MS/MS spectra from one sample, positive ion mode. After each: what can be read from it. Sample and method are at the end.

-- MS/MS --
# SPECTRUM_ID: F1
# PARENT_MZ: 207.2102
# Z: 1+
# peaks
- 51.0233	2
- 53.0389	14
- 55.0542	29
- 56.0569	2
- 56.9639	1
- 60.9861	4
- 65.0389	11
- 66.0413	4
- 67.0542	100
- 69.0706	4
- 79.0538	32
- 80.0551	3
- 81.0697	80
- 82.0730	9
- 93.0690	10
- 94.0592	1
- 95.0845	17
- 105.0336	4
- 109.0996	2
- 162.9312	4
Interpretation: The ion is C15H27+. tR 1.0 min.
Peak assignments: 53.0389 C4H5+ loss of C11H22; 55.0542 C4H7+ loss of C11H20; 65.0389 C5H5+ loss of C10H22; 67.0542 C5H7+ loss of C10H20; 79.0538 C6H7+ loss of C9H20; 81.0697 C6H9+ loss of C9H18; 93.0690 C7H9+ loss of C8H18; 95.0845 C7H11+ loss of C8H16

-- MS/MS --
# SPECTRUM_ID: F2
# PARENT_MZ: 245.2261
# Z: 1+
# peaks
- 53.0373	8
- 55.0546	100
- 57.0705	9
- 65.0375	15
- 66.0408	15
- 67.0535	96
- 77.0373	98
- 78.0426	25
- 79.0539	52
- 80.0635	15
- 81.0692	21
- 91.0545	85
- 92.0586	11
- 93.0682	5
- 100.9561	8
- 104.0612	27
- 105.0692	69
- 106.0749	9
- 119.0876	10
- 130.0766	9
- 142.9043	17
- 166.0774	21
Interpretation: The ion is C18H29+. tR 1.0 min.
Peak assignments: 55.0546 C4H7+ loss of C14H22; 57.0705 C4H9+ loss of C14H20; 65.0375 C5H5+ loss of C13H24; 67.0535 C5H7+ loss of C13H22; 79.0539 C6H7+ loss of C12H22; 81.0692 C6H9+ loss of C12H20; 91.0545 C7H7+ loss of C11H22; 104.0612 C8H8+•; 105.0692 C8H9+ loss of C10H20

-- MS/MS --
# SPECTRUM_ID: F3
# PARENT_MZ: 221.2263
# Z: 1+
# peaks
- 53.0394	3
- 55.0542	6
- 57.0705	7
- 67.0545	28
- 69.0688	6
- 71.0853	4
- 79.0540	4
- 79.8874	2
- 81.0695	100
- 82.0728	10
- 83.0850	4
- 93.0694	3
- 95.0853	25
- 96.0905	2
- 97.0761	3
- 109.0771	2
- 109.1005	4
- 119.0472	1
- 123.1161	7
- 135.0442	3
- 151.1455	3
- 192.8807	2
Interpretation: The ion is C16H29+. tR 1.1 min.
Peak assignments: 55.0542 C4H7+ loss of C12H22; 57.0705 C4H9+ loss of C12H20; 67.0545 C5H7+ loss of C11H22; 79.0540 C6H7+ loss of C10H22; 81.0695 C6H9+ loss of C10H20; 83.0850 C6H11+ loss of C10H18; 95.0853 C7H11+ loss of C9H18; 123.1161 C9H15+ loss of C7H14

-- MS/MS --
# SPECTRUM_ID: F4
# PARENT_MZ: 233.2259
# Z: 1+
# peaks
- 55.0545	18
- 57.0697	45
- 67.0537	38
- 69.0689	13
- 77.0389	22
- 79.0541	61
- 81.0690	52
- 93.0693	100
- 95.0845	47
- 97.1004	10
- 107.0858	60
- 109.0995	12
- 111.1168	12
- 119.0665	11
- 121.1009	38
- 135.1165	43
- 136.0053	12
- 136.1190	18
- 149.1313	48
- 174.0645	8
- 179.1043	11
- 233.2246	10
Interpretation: The ion is C17H29+. tR 1.1 min.
Structure candidates for C17H30O [M+H-H2O]+, most likely first: heptadeca-7,9,12-trien-6-ol, CCCCC=CCC=CC=CC(O)CCCCC (0.11); C=CCCCCCC(O)C=CC=CCCCCC (in silico) (0.04); something else (0.85)
Peak assignments: 55.0545 C4H7+ loss of C13H22; 57.0697 C4H9+ loss of C13H20; 67.0537 C5H7+ loss of C12H22; 69.0689 C5H9+ loss of C12H20; 77.0389 C6H5+ loss of C11H24; 79.0541 C6H7+ loss of C11H22; 81.0690 C6H9+ loss of C11H20; 93.0693 C7H9+ loss of C10H20; 95.0845 C7H11+ loss of C10H18; 97.1004 C7H13+ loss of C10H16; 107.0858 C8H11+ loss of C9H18; 111.1168 C8H15+ loss of C9H14; 121.1009 C9H13+ loss of C8H16; 135.1165 C10H15+ loss of C7H14; 233.2246 precursor

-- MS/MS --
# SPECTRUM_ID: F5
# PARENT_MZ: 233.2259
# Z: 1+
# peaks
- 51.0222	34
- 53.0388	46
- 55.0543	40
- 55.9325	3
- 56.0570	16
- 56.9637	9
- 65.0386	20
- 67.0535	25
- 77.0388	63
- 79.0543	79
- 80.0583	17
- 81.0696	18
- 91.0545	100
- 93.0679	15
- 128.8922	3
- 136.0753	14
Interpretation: Tentative composition C17H29+. tR 1.1 min.
Peak assignments: 51.0222 C4H3+ loss of C13H26; 53.0388 C4H5+ loss of C13H24; 55.0543 C4H7+ loss of C13H22; 65.0386 C5H5+ loss of C12H24; 67.0535 C5H7+ loss of C12H22; 77.0388 C6H5+ loss of C11H24; 79.0543 C6H7+ loss of C11H22; 81.0696 C6H9+ loss of C11H20; 91.0545 C7H7+ loss of C10H22

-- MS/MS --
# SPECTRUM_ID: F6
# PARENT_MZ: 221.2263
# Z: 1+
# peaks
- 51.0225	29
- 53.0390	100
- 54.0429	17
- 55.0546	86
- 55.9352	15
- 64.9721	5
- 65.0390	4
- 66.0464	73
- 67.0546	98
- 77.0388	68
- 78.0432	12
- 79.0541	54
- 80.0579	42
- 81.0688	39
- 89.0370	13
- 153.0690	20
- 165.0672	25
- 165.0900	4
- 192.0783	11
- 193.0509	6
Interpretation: The ion is C16H29+. tR 1.1 min.
Peak assignments: 51.0225 C4H3+ loss of C12H26; 53.0390 C4H5+ loss of C12H24; 55.0546 C4H7+ loss of C12H22; 67.0546 C5H7+ loss of C11H22; 79.0541 C6H7+ loss of C10H22

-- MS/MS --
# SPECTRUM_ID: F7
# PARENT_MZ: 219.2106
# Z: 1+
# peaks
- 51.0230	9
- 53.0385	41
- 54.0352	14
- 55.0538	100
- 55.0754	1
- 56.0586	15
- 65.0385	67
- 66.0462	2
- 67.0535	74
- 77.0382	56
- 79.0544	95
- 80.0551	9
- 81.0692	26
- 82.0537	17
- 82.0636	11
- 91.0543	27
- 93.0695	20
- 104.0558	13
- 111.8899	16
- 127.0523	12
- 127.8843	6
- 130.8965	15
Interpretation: The ion is C16H27+. tR 1.1 min.
Peak assignments: 51.0230 C4H3+ loss of C12H24; 53.0385 C4H5+ loss of C12H22; 55.0538 C4H7+ loss of C12H20; 65.0385 C5H5+ loss of C11H22; 67.0535 C5H7+ loss of C11H20; 77.0382 C6H5+ loss of C10H22; 79.0544 C6H7+ loss of C10H20; 81.0692 C6H9+ loss of C10H18; 91.0543 C7H7+ loss of C9H20; 93.0695 C7H9+ loss of C9H18

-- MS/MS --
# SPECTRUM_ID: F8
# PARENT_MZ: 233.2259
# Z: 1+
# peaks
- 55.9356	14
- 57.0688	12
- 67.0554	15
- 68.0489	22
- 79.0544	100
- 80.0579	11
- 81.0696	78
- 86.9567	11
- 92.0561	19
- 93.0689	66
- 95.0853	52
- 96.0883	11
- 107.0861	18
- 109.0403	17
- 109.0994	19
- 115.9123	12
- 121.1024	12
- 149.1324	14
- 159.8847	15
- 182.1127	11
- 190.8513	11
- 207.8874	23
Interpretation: The ion is C17H29+. tR 1.1 min.
Peak assignments: 79.0544 C6H7+ loss of C11H22; 81.0696 C6H9+ loss of C11H20; 93.0689 C7H9+ loss of C10H20; 95.0853 C7H11+ loss of C10H18; 107.0861 C8H11+ loss of C9H18; 149.1324 C11H17+ loss of C6H12

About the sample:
Organism or sample type: Tunicata
Acquired on: 6545 Q-TOF LC/MS
Preparation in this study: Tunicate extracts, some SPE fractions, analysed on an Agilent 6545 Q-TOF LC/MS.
Method: Agilent 6545 Q-TOF LC/MS
Material: tunicate
Dataset: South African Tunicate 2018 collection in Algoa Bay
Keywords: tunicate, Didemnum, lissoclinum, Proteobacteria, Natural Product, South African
